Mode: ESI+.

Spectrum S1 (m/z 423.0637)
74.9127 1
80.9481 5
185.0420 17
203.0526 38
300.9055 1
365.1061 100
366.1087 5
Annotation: No annotation. Eluted at 5.6 min.

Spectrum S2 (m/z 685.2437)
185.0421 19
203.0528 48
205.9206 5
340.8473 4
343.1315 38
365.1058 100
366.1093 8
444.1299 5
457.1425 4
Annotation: No confident match or formula. Eluted at 5.7 min.

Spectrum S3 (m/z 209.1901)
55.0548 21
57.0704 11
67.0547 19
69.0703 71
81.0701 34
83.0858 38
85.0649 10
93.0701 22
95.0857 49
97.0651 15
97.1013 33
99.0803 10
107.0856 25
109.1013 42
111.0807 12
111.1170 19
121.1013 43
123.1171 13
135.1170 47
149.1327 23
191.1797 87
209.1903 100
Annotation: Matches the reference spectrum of FA 14:1: C14H26O2, ion [M+H-H2O]+. Eluted at 5.8 min.
Peak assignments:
- 81.0701 C6H9+ loss of C8H16O
- 83.0858 C6H11+ loss of C8H14O
- 85.0649 C5H9O+ loss of C9H16
- 93.0701 C7H9+ loss of C7H16O
- 95.0857 C7H11+ loss of C7H14O
- 97.0651 C6H9O+ loss of C8H16
- 97.1013 C7H13+ loss of C7H12O
- 99.0803 C6H11O+ loss of C8H14
- 107.0856 C8H11+ loss of C6H14O
- 109.1013 C8H13+ loss of C6H12O
- 111.0807 C7H11O+ loss of C7H14
- 111.1170 C8H15+ loss of C6H10O
- 121.1013 C9H13+ loss of C5H12O
- 123.1171 C9H15+ loss of C5H10O
- 135.1170 C10H15+ loss of C4H10O
- 149.1327 C11H17+ loss of C3H8O
- 191.1797 C14H23+ loss of H2O
- 209.1903 C14H25O+ (precursor)

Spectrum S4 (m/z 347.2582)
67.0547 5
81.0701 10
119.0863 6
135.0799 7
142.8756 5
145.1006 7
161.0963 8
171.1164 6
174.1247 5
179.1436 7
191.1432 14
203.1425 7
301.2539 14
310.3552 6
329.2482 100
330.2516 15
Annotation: Composition C22H35O3+; not identified further. Eluted at 5.9 min.
Peak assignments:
- 67.0547 C5H7+
- 81.0701 C6H9+
- 119.0863 C9H11+
- 135.0799 C9H11O+
- 145.1006 C11H13+
- 161.0963 C11H13O+ loss of C11H22O2
- 171.1164 C13H15+ loss of C9H20O3
- 179.1436 C12H19O+ loss of C10H16O2
- 191.1432 C13H19O+ loss of C9H16O2
- 203.1425 C14H19O+ loss of C8H16O2
- 301.2539 C21H33O+ loss of CH2O2
- 329.2482 C22H33O2+ loss of H2O

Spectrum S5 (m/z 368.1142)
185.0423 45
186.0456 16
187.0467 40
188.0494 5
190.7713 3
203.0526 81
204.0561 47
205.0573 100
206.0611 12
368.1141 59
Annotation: No annotation. Eluted at 6.0 min.

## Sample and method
Acquired on: Q Exactive
Run details: run type: medium control
Title: Cheese culture extracts 20190516
Tags: cheese, bacteria, siderophore
